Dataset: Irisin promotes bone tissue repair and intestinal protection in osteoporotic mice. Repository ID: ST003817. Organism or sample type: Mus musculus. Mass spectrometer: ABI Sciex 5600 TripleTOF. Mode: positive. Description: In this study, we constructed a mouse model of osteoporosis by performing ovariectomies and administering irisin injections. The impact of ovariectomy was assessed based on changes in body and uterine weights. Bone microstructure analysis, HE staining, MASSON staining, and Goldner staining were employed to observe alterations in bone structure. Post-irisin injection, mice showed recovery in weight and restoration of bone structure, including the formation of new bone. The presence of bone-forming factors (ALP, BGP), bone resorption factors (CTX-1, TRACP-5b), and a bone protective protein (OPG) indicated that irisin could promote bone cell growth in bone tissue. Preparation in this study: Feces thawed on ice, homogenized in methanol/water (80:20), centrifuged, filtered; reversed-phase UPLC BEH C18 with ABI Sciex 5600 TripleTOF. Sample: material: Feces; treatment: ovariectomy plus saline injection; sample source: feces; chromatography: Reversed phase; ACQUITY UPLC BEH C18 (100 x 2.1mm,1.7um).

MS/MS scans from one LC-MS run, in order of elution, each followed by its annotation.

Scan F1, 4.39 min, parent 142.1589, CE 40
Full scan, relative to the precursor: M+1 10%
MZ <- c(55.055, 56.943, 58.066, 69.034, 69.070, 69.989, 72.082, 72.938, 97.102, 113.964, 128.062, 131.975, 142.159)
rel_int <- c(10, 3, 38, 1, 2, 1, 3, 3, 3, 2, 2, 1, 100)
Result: Ion formula C9H20N+; adduct and structure open. Estimated probability 0.99.
Fragment ions: 142.159: precursor | 97.102: C7H13+ (loss of C2H7N) | 72.082: C4H10N+ (loss of C5H10) | 69.070: C5H9+ (loss of C4H11N) | 58.066: C3H8N+ (loss of C6H12) | 55.055: C4H7+ (loss of C5H13N)

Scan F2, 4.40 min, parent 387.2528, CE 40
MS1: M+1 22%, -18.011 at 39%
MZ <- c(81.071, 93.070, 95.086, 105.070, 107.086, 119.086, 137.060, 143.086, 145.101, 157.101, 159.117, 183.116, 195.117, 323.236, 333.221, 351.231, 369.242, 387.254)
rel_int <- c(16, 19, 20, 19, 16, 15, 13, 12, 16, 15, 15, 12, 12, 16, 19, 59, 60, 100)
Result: Ion formula C24H35O4+; adduct and structure open. Likely class: Steroids and steroid derivatives. Estimated probability 1.00.
Fragment ions: 387.254: precursor | 369.242: C24H33O3+ (loss of H2O) | 333.221: C24H29O+ (loss of 3 H2O) | 195.117: C15H15+ | 159.117: C12H15+ | 157.101: C12H13+ | 145.101: C11H13+ | 143.086: C11H11+ | 137.060: C8H9O2+ | 119.086: C9H11+ | 107.086: C8H11+ | 105.070: C8H9+ | 95.086: C7H11+ | 93.070: C7H9+ | 81.071: C6H9+

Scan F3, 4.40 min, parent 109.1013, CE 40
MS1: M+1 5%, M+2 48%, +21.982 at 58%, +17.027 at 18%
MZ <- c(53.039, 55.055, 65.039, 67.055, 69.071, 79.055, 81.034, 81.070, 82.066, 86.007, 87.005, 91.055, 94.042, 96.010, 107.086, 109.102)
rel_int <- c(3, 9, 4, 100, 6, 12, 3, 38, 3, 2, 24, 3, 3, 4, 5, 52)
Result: Ion formula C8H13+; adduct and structure open. Estimated probability 1.00.
Fragment ions: 109.102: precursor | 81.070: C6H9+ (loss of C2H4) | 79.055: C6H7+ (loss of C2H6) | 69.071: C5H9+ (loss of C3H4) | 67.055: C5H7+ (loss of C3H6) | 65.039: C5H5+ (loss of C3H8) | 55.055: C4H7+ (loss of C4H6)

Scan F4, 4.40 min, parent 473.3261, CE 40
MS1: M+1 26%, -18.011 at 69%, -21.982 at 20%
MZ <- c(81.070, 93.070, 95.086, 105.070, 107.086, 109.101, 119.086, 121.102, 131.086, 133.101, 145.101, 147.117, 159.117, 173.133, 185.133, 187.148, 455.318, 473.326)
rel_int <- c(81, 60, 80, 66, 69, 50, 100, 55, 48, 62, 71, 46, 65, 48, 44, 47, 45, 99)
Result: Ion formula C29H45O5+; adduct and structure open. Estimated probability 1.00.
Fragment ions: 473.326: precursor | 455.318: C29H43O4+ (loss of H2O) | 187.148: C14H19+ | 185.133: C14H17+ | 173.133: C13H17+ | 159.117: C12H15+ | 147.117: C11H15+ | 145.101: C11H13+ | 133.101: C10H13+ | 131.086: C10H11+ | 121.102: C9H13+ | 119.086: C9H11+ | 109.101: C8H13+ | 107.086: C8H11+ | 105.070: C8H9+ | 95.086: C7H11+ | 93.070: C7H9+ | 81.070: C6H9+

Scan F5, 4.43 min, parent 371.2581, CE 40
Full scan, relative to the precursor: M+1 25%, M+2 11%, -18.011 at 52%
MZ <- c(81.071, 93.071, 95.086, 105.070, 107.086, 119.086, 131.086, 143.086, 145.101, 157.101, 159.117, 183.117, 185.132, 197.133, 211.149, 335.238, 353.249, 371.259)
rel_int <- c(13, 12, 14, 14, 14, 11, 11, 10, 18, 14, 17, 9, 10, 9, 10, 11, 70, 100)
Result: Ion formula C24H35O3+; adduct and structure open. Likely class: Steroids and steroid derivatives. Estimated probability 1.00.
Fragment ions: 371.259: precursor | 353.249: C24H33O2+ (loss of H2O) | 335.238: C24H31O+ (loss of 2 H2O) | 211.149: C16H19+ | 197.133: C15H17+ | 185.132: C14H17+ | 183.117: C14H15+ | 159.117: C12H15+ | 157.101: C12H13+ | 145.101: C11H13+ | 143.086: C11H11+ | 131.086: C10H11+ | 119.086: C9H11+ | 107.086: C8H11+ | 105.070: C8H9+ | 95.086: C7H11+ | 93.071: C7H9+ | 81.071: C6H9+

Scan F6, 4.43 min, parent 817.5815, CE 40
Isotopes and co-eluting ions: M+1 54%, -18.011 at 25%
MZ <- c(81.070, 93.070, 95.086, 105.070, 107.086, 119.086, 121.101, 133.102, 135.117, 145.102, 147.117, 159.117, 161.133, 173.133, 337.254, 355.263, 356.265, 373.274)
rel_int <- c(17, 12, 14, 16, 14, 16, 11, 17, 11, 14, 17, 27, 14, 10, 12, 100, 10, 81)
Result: Ion formula C48H81O10+; adduct and structure open. Likely class: Steroids and steroid derivatives. Estimated probability 1.00.
Chance of each structure for C24H40O5 [2M+H]+: 30% cholic acid, CC(CCC(=O)O)C1CCC2C3C(O)CC4CC(O)CCC4(C)C3CC(O)C12C | 70% other
Fragment ions: 373.274: C24H37O3+ | 355.263: C24H35O2+ | 337.254: C24H33O+ | 173.133: C13H17+ | 161.133: C12H17+ | 159.117: C12H15+ | 147.117: C11H15+ | 145.102: C11H13+ | 135.117: C10H15+ | 133.102: C10H13+ | 121.101: C9H13+ | 119.086: C9H11+ | 107.086: C8H11+ | 105.070: C8H9+ | 95.086: C7H11+ | 93.070: C7H9+ | 81.070: C6H9+

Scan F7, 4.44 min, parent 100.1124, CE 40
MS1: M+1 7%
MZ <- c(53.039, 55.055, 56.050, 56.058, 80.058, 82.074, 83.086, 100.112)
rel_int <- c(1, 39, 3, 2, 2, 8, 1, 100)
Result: Ion formula C6H14N+; adduct and structure open. Estimated probability 1.00.
Fragment ions: 100.112: precursor | 56.050: C3H6N+ (loss of C3H8) | 55.055: C4H7+ (loss of C2H7N)

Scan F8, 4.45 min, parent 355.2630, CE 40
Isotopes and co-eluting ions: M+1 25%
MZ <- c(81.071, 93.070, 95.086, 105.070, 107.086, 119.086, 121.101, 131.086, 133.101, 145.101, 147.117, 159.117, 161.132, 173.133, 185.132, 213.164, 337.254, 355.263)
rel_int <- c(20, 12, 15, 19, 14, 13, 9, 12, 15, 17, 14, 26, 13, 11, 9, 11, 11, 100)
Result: Ion formula C24H35O2+; adduct and structure open. Likely class: Steroids and steroid derivatives. Possibly formed in the source. Estimated probability 1.00.
Fragment ions: 355.263: precursor | 337.254: C24H33O+ (loss of H2O) | 213.164: C16H21+ | 185.132: C14H17+ | 173.133: C13H17+ | 161.132: C12H17+ | 159.117: C12H15+ | 147.117: C11H15+ | 145.101: C11H13+ | 133.101: C10H13+ | 131.086: C10H11+ | 121.101: C9H13+ | 119.086: C9H11+ | 107.086: C8H11+ | 105.070: C8H9+ | 95.086: C7H11+ | 93.070: C7H9+ | 81.071: C6H9+

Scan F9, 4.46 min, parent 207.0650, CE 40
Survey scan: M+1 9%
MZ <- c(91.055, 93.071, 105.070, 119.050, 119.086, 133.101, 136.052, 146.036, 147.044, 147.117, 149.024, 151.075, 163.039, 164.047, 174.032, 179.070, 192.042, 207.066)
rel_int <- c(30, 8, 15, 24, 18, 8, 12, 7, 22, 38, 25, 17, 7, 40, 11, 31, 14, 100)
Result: Likely formula C11H10O4 ([M+H]+, ion C11H11O4+). Estimated probability 0.91.
Fragment ions: 207.066: precursor | 192.042: C10H8O4+• | 179.070: C10H11O3+ (loss of CO) | 174.032: C10H6O3+• | 164.047: C9H8O3+• | 163.039: C9H7O3+ (loss of C2H4O) | 151.075: C9H11O2+ (loss of C2O2) | 149.024: C8H5O3+ (loss of C3H6O) | 147.044: C9H7O2+ (loss of C2H4O2) | 146.036: C9H6O2+• | 136.052: C8H8O2+• | 119.086: C9H11+ (loss of C2O4) | 119.050: C8H7O+ (loss of C3H4O3) | 105.070: C8H9+ | 93.071: C7H9+ | 91.055: C7H7+

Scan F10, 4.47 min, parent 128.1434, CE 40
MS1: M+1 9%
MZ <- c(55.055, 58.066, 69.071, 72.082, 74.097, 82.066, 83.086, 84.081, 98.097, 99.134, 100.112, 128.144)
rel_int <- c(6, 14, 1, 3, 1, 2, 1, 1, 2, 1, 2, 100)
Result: Ion formula C8H18N+; adduct and structure open. Estimated probability 1.00.
Fragment ions: 128.144: precursor | 100.112: C6H14N+ (loss of C2H4) | 98.097: C6H12N+ (loss of C2H6) | 84.081: C5H10N+ (loss of C3H8) | 72.082: C4H10N+ (loss of C4H8) | 69.071: C5H9+ (loss of C3H9N) | 58.066: C3H8N+ (loss of C5H10) | 55.055: C4H7+ (loss of C4H11N)

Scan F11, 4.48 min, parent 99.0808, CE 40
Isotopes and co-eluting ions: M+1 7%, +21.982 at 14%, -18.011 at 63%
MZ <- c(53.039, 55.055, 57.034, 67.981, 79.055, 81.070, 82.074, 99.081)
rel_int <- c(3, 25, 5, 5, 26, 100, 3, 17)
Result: Ion formula C6H11O+; adduct and structure open. Estimated probability 1.00.
Fragment ions: 99.081: precursor | 81.070: C6H9+ (loss of H2O) | 57.034: C3H5O+ (loss of C3H6) | 55.055: C4H7+ (loss of C2H4O)

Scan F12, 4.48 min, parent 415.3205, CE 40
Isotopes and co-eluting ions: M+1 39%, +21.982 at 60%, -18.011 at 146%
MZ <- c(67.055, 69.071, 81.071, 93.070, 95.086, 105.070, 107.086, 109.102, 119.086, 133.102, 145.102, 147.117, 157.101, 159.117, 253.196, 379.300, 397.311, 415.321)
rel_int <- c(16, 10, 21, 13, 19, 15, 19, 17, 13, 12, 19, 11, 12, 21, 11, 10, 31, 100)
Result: Ion formula C27H43O3+; adduct and structure open. Likely class: Steroids and steroid derivatives. Estimated probability 1.00.
Fragment ions: 415.321: precursor | 397.311: C27H41O2+ (loss of H2O) | 379.300: C27H39O+ (loss of 2 H2O) | 253.196: C19H25+ | 159.117: C12H15+ | 157.101: C12H13+ | 147.117: C11H15+ | 145.102: C11H13+ | 133.102: C10H13+ | 119.086: C9H11+ | 109.102: C8H13+ | 107.086: C8H11+ | 105.070: C8H9+ | 95.086: C7H11+ | 93.070: C7H9+ | 81.071: C6H9+ | 69.071: C5H9+ | 67.055: C5H7+

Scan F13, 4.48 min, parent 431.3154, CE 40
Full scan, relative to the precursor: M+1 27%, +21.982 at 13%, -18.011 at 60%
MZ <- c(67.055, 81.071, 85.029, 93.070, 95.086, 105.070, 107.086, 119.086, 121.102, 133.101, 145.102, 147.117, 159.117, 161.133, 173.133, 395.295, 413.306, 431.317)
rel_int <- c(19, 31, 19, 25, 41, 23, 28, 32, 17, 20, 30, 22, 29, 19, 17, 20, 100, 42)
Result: Ion formula C27H43O4+; adduct and structure open. Likely class: Steroids and steroid derivatives. Estimated probability 1.00.
Fragment ions: 431.317: precursor | 413.306: C27H41O3+ (loss of H2O) | 395.295: C27H39O2+ (loss of 2 H2O) | 173.133: C13H17+ | 161.133: C12H17+ | 159.117: C12H15+ | 147.117: C11H15+ | 145.102: C11H13+ | 133.101: C10H13+ | 121.102: C9H13+ | 119.086: C9H11+ | 107.086: C8H11+ | 105.070: C8H9+ | 95.086: C7H11+ | 93.070: C7H9+ | 85.029: C4H5O2+ | 81.071: C6H9+ | 67.055: C5H7+

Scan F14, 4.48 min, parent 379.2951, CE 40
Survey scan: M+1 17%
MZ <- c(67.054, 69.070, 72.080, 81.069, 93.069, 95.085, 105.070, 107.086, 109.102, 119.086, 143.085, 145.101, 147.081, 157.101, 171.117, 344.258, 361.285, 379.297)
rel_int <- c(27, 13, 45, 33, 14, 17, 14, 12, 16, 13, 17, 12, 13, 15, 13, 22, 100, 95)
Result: Ion formula probably C22H39N2O3+. Estimated probability 0.78.
Fragment ions: 379.297: precursor | 361.285: C22H37N2O2+ (loss of H2O) | 171.117: C13H15+ | 157.101: C12H13+ | 147.081: C10H11O+ | 145.101: C11H13+ | 143.085: C11H11+ | 119.086: C9H11+ | 109.102: C8H13+ | 107.086: C8H11+ | 105.070: C8H9+ | 93.069: C7H9+ | 81.069: C6H9+ | 72.080: C4H10N+ | 69.070: C5H9+ | 67.054: C5H7+

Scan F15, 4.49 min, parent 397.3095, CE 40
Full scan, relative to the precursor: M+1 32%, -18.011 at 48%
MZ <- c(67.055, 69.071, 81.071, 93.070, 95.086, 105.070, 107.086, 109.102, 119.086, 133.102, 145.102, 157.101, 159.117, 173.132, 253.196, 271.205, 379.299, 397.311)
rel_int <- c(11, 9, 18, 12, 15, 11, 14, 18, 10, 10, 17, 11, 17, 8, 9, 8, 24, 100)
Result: Formula only (level 4): ion C27H41O2+; adduct uncertain. May be an in-source fragment of F12.
Fragment ions: 397.311: precursor | 379.299: C27H39O+ (loss of H2O) | 253.196: C19H25+ | 173.132: C13H17+ | 159.117: C12H15+ | 157.101: C12H13+ | 145.102: C11H13+ | 133.102: C10H13+ | 119.086: C9H11+ | 109.102: C8H13+ | 107.086: C8H11+ | 105.070: C8H9+ | 95.086: C7H11+ | 93.070: C7H9+ | 81.071: C6H9+ | 69.071: C5H9+ | 67.055: C5H7+

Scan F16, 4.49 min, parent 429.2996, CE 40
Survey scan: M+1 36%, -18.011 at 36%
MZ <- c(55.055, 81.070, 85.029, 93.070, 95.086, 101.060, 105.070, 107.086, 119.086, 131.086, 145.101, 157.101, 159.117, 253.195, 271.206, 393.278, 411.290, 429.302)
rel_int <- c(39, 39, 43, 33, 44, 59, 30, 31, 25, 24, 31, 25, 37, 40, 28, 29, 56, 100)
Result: Ion formula probably C27H41O4+. Estimated probability 0.71.
Fragment ions: 429.302: precursor | 411.290: C27H39O3+ (loss of H2O) | 271.206: C19H27O+ | 253.195: C19H25+ | 159.117: C12H15+ | 157.101: C12H13+ | 145.101: C11H13+ | 131.086: C10H11+ | 119.086: C9H11+ | 107.086: C8H11+ | 105.070: C8H9+ | 101.060: C5H9O2+ | 95.086: C7H11+ | 93.070: C7H9+ | 85.029: C4H5O2+ | 81.070: C6H9+ | 55.055: C4H7+

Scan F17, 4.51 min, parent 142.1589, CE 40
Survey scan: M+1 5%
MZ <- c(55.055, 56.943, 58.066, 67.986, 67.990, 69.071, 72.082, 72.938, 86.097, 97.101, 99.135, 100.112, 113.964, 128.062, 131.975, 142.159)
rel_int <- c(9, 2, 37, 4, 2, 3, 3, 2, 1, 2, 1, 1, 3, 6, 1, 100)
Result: Ion formula C9H20N+; adduct and structure open. Estimated probability 0.99.
Fragment ions: 142.159: precursor | 97.101: C7H13+ (loss of C2H7N) | 72.082: C4H10N+ (loss of C5H10) | 69.071: C5H9+ (loss of C4H11N) | 58.066: C3H8N+ (loss of C6H12) | 55.055: C4H7+ (loss of C5H13N)

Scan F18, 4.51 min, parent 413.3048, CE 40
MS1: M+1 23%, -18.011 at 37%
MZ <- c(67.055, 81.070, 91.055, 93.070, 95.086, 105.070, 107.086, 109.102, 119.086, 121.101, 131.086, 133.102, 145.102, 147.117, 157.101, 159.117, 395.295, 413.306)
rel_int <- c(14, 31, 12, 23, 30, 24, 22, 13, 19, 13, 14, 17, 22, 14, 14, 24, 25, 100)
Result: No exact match. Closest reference: 9-acetyl-17-hydroxy-10,14-dimethyl-20-oxahexacyclo[11.9.0.0<2,10>.0<4,9>.0<14, 19>.0<19,21>]docosane, CC(=O)C12CCCCC1CC1C3CC4OC45CC(O)CCC5(C)C3CCC12C ([M+H-H2O]+ 369.2788), shifted by +44.0262 (+C2H4O). That gives C27H41O3+. Treat the relationship as a lead only. Co-elutes with F13, which gives this ion as a fragment: possibly formed in the source.
Fragment ions: 413.306: precursor | 395.295: C27H39O2+ (loss of H2O) | 159.117: C12H15+ | 157.101: C12H13+ | 147.117: C11H15+ | 145.102: C11H13+ | 133.102: C10H13+ | 131.086: C10H11+ | 121.101: C9H13+ | 119.086: C9H11+ | 109.102: C8H13+ | 107.086: C8H11+ | 105.070: C8H9+ | 95.086: C7H11+ | 93.070: C7H9+ | 91.055: C7H7+ | 81.070: C6H9+ | 67.055: C5H7+

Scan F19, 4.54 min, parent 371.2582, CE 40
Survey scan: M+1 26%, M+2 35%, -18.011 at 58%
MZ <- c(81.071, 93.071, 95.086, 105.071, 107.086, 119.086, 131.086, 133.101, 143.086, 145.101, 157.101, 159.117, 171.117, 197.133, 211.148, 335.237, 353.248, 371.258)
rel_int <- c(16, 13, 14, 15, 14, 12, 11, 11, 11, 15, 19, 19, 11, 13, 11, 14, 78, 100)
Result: Ion formula C24H35O3+; adduct and structure open. Likely class: Steroids and steroid derivatives. Estimated probability 1.00.
Fragment ions: 371.258: precursor | 353.248: C24H33O2+ (loss of H2O) | 335.237: C24H31O+ (loss of 2 H2O) | 211.148: C16H19+ | 197.133: C15H17+ | 171.117: C13H15+ | 159.117: C12H15+ | 157.101: C12H13+ | 145.101: C11H13+ | 143.086: C11H11+ | 133.101: C10H13+ | 131.086: C10H11+ | 119.086: C9H11+ | 107.086: C8H11+ | 105.071: C8H9+ | 95.086: C7H11+ | 93.071: C7H9+ | 81.071: C6H9+

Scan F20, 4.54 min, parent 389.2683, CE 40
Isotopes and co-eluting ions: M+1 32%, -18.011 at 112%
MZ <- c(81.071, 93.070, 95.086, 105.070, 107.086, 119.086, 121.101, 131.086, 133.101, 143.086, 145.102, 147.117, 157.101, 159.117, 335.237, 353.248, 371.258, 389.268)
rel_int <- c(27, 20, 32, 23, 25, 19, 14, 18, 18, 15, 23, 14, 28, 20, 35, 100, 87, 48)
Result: Ion formula C24H37O4+; adduct and structure open. Likely class: Steroids and steroid derivatives. Estimated probability 0.99.
Fragment ions: 389.268: precursor | 371.258: C24H35O3+ (loss of H2O) | 353.248: C24H33O2+ (loss of 2 H2O) | 335.237: C24H31O+ (loss of 3 H2O) | 159.117: C12H15+ | 157.101: C12H13+ | 147.117: C11H15+ | 145.102: C11H13+ | 143.086: C11H11+ | 133.101: C10H13+ | 131.086: C10H11+ | 121.101: C9H13+ | 119.086: C9H11+ | 107.086: C8H11+ | 105.070: C8H9+ | 95.086: C7H11+ | 93.070: C7H9+ | 81.071: C6H9+

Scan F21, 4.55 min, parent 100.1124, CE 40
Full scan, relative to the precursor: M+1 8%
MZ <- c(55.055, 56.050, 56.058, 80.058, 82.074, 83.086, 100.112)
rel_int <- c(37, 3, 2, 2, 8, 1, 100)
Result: Ion formula C6H14N+; adduct and structure open. Estimated probability 1.00.
Fragment ions: 100.112: precursor | 56.050: C3H6N+ (loss of C3H8) | 55.055: C4H7+ (loss of C2H7N)

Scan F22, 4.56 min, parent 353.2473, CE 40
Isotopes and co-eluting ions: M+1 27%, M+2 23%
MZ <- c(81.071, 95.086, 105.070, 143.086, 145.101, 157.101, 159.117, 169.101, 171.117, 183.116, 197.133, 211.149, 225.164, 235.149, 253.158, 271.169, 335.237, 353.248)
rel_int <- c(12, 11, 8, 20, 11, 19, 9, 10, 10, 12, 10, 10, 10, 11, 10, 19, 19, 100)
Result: Ion formula C24H33O2+; adduct and structure open. Likely class: Steroids and steroid derivatives. Estimated probability 0.99.
Fragment ions: 353.248: precursor | 335.237: C24H31O+ (loss of H2O) | 271.169: C18H23O2+ (loss of C6H10) | 253.158: C18H21O+ | 235.149: C18H19+ | 225.164: C17H21+ | 211.149: C16H19+ | 197.133: C15H17+ | 171.117: C13H15+ | 169.101: C13H13+ | 159.117: C12H15+ | 157.101: C12H13+ | 145.101: C11H13+ | 143.086: C11H11+ | 105.070: C8H9+ | 95.086: C7H11+ | 81.071: C6H9+

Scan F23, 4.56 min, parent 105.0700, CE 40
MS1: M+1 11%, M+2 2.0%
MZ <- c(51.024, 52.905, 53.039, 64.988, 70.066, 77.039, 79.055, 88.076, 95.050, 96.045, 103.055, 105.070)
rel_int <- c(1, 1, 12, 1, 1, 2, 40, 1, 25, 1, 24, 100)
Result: Ion formula C8H9+; adduct and structure open. Estimated probability 1.00.
Fragment ions: 105.070: precursor | 79.055: C6H7+ (loss of C2H2) | 77.039: C6H5+ (loss of C2H4) | 53.039: C4H5+ (loss of C4H4)

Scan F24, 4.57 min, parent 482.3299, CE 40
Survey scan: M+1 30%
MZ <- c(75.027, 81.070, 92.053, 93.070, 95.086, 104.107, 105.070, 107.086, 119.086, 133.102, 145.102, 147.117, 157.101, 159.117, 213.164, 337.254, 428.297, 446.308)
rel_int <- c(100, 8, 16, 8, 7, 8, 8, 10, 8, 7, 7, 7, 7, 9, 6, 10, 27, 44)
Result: Likely formula C27H47NO4S ([M+H]+, ion C27H48NO4S+). Likely class: Steroids and steroid derivatives. Estimated probability 0.98.
Chance of each structure for C27H47NO4S [M+H]+: 45% CSCCNC(=O)CCC(C)C1CCC2C3C(O)CC4CC(O)CCC4(C)C3CC(O)C12C | 14% CSCCNC(=O)CCC(C)C1CCC2C3C(O)C(O)C4CC(O)CCC4(C)C3CCC12C | 3% CSCCNC(=O)CCC(C)C1C(O)CC2C3C(O)CC4CC(O)CCC4(C)C3CCC21C (in silico) | 38% other
Fragment ions: 337.254: C24H33O+ | 213.164: C16H21+ | 159.117: C12H15+ | 157.101: C12H13+ | 147.117: C11H15+ | 145.102: C11H13+ | 133.102: C10H13+ | 119.086: C9H11+ | 107.086: C8H11+ | 105.070: C8H9+ | 104.107: C5H14NO+ | 95.086: C7H11+ | 93.070: C7H9+ | 92.053: C3H10NS+ | 81.070: C6H9+ | 75.027: C3H7S+

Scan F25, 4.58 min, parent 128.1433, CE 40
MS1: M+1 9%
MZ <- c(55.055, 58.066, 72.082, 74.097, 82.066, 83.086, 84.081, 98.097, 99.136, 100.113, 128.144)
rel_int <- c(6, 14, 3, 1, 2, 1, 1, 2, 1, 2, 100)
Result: Ion formula C8H18N+; adduct and structure open. Estimated probability 1.00.
Fragment ions: 128.144: precursor | 100.113: C6H14N+ (loss of C2H4) | 98.097: C6H12N+ (loss of C2H6) | 84.081: C5H10N+ (loss of C3H8) | 83.086: C6H11+ (loss of C2H7N) | 74.097: C4H12N+ (loss of C4H6) | 72.082: C4H10N+ (loss of C4H8) | 58.066: C3H8N+ (loss of C5H10) | 55.055: C4H7+ (loss of C4H11N)

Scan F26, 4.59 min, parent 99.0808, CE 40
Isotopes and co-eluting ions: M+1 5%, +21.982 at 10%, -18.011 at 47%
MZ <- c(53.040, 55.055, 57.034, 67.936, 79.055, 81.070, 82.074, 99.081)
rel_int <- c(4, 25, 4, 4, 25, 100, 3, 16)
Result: Ion formula C6H11O+; adduct and structure open. Estimated probability 1.00.
Fragment ions: 99.081: precursor | 81.070: C6H9+ (loss of H2O) | 57.034: C3H5O+ (loss of C3H6) | 55.055: C4H7+ (loss of C2H4O)

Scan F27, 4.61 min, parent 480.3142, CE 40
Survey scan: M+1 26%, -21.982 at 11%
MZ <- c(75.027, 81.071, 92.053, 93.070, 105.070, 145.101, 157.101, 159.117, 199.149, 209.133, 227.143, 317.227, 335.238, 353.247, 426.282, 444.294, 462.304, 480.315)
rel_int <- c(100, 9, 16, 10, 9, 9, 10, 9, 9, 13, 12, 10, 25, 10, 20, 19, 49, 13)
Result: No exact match. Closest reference: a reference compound, CSCCNC1CCC2(C)C(C1)CC(O)C1C2CC(O)C2(C)C(C(C)CCC(=O)O)CCC12 ([M+H]+ 482.3299), shifted by -2.0157 (-H2). So [M+H]+ of C27H45NO4S. The scaffold is a hypothesis.
Fragment ions: 480.315: precursor | 462.304: C27H44NO3S+ (loss of H2O) | 444.294: C27H42NO2S+ (loss of 2 H2O) | 335.238: C24H31O+ | 317.227: C24H29+ | 227.143: C16H19O+ | 209.133: C16H17+ | 199.149: C15H19+ | 159.117: C12H15+ | 157.101: C12H13+ | 145.101: C11H13+ | 105.070: C8H9+ | 93.070: C7H9+ | 92.053: C3H10NS+ | 81.071: C6H9+ | 75.027: C3H7S+

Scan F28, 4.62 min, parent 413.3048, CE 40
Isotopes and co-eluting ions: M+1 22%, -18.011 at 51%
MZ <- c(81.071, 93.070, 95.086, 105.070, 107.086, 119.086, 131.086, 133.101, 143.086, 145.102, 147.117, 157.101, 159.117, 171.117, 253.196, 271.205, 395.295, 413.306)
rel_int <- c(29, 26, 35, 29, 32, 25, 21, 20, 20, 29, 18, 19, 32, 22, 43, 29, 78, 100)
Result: Ion formula C27H41O3+; adduct and structure open. Likely class: Steroids and steroid derivatives. Estimated probability 1.00.
Fragment ions: 413.306: precursor | 395.295: C27H39O2+ (loss of H2O) | 253.196: C19H25+ | 171.117: C13H15+ | 159.117: C12H15+ | 157.101: C12H13+ | 147.117: C11H15+ | 145.102: C11H13+ | 143.086: C11H11+ | 133.101: C10H13+ | 131.086: C10H11+ | 119.086: C9H11+ | 107.086: C8H11+ | 105.070: C8H9+ | 95.086: C7H11+ | 93.070: C7H9+ | 81.071: C6H9+

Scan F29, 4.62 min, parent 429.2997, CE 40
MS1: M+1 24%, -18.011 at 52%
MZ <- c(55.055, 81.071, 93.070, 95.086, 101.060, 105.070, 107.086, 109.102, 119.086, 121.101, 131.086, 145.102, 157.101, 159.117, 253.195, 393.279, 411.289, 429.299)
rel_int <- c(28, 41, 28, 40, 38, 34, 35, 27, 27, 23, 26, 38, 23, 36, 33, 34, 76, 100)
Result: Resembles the [M+H-H2O]+ spectrum of Gitoxigenin (CC12CCC(O)CC1CCC1C2CCC2(C)C(C3=CC(=O)OC3)C(O)CC12O, m/z 373.2373); the precursor differs by +C4H8. That gives C27H41O4+. The formula is firmer than the structure.
Fragment ions: 429.299: precursor | 411.289: C27H39O3+ (loss of H2O) | 393.279: C27H37O2+ (loss of 2 H2O) | 159.117: C12H15+ | 157.101: C12H13+ | 145.102: C11H13+ | 131.086: C10H11+ | 121.101: C9H13+ | 119.086: C9H11+ | 109.102: C8H13+ | 107.086: C8H11+ | 105.070: C8H9+ | 95.086: C7H11+ | 93.070: C7H9+ | 81.071: C6H9+
